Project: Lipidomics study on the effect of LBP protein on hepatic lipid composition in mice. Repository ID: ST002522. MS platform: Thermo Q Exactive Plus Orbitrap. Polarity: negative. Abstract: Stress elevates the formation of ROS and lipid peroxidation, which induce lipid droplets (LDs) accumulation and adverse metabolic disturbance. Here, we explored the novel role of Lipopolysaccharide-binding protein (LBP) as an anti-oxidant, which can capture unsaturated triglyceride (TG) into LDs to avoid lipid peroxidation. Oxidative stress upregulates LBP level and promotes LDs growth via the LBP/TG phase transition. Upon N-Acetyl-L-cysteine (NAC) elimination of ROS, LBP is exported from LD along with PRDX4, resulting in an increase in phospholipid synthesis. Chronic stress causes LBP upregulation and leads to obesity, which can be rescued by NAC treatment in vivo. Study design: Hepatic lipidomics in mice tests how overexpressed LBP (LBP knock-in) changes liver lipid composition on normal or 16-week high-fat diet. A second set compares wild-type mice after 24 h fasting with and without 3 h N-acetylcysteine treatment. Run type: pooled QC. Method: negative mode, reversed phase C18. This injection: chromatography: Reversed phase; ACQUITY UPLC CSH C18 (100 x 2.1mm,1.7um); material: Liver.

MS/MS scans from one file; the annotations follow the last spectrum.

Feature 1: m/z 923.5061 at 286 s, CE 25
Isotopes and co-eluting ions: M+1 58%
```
	78.9580[10] [O3P-]
	110.9359[3]
	141.0653[3]
	152.9949[100] [C3H6O5P-]
	171.0055[4]
	219.0879[2]
	279.2329[11] [C18H31O2-]
	351.7478[3]
	406.3650[2]
	433.2359[53] [C21H38O7P-]
	489.2623[6] [C24H42O8P-]
	569.2282[3]
	690.1603[3]
	923.5029[45] [C45H81O15P2- (precursor)]
```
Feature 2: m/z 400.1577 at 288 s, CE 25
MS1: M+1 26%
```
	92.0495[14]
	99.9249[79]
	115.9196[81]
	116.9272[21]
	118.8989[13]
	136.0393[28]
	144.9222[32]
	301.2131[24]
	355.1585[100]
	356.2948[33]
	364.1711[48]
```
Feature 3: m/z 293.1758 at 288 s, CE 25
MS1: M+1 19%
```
	87.8858[1]
	193.1592[6] [C13H21O- (C4H4O3 lost)]
	207.1380[2]
	220.1464[20] [C14H20O2-•]
	221.1542[73] [C14H21O2- (C3H4O2 lost)]
	227.7878[3]
	236.0773[3]
	236.1050[100] [C13H16O4-•]
	237.1140[2]
	249.1861[5] [C16H25O2- (CO2 lost)]
	293.1774[47] [C17H25O4- (precursor)]
```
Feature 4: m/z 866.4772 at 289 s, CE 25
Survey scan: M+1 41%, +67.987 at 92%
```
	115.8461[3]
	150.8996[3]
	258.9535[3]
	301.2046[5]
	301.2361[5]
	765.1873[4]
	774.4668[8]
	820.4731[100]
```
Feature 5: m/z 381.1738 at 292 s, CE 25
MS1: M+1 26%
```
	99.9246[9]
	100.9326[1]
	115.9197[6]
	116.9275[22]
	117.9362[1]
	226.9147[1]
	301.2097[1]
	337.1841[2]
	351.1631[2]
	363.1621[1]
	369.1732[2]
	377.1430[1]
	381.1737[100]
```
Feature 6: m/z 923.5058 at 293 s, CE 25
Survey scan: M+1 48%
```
	78.9577[10]
	152.9950[100] [C3H6O5P-]
	171.0057[6] [C3H8O6P-]
	227.0263[6]
	279.2332[8] [C18H31O2-]
	301.2215[4]
	433.2364[59] [C21H38O7P-]
	489.2599[5]
	569.2310[5]
	636.4142[2]
	923.5057[39] [C45H81O15P2- (precursor)]
```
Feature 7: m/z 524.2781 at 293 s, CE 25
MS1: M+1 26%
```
	115.9187[8]
	257.1644[9]
	283.2419[51] [C21H31-]
	301.2287[32]
	327.2329[100] [C22H31O2- (C5H12NO5P lost)]
	437.2663[17]
	524.2781[29] [C27H43NO7P- (precursor)]
```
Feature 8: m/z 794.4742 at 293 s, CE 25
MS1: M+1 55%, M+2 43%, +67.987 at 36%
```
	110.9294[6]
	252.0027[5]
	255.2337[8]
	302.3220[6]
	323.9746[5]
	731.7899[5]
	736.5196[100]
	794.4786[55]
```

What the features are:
1 (923.5061): [M-H]- of C45H82O15P2: DLCL 36:4, CCCCCC=CC=CCCCCCCCCC(=O)OCC(O)COP(=O)(O)OCC(O)COP(=O)(O)OCC(O)COC(=O)CCCCCCCCC=CC=CCCCCC, or an isomer much like it. Class: Glycerophospholipids.
Structure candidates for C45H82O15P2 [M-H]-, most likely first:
  0.42 DLCL 36:4, CCCCCC=CC=CCCCCCCCCC(=O)OCC(O)COP(=O)(O)OCC(O)COP(=O)(O)OCC(O)COC(=O)CCCCCCCCC=CC=CCCCCC
  0.58 not listed
2 (400.1577): No annotation.
3 (293.1758): Composition C17H25O4-; not identified further.
4 (866.4772): No annotation.
5 (381.1738): No confident match or formula.
6 (923.5058): [M-H]- of C45H82O15P2: DLCL 36:4, CCCCCC=CC=CCCCCCCCCC(=O)OCC(O)COP(=O)(O)OCC(O)COP(=O)(O)OCC(O)COC(=O)CCCCCCCCC=CC=CCCCCC, or an isomer much like it.
Structure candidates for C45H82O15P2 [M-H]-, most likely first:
  0.42 DLCL 36:4, CCCCCC=CC=CCCCCCCCCC(=O)OCC(O)COP(=O)(O)OCC(O)COP(=O)(O)OCC(O)COC(=O)CCCCCCCCC=CC=CCCCCC
  0.58 not listed
7 (524.2781): Ion C27H43NO7P-, likely [M-H]- of C27H44NO7P; structure open.
8 (794.4742): No annotation.
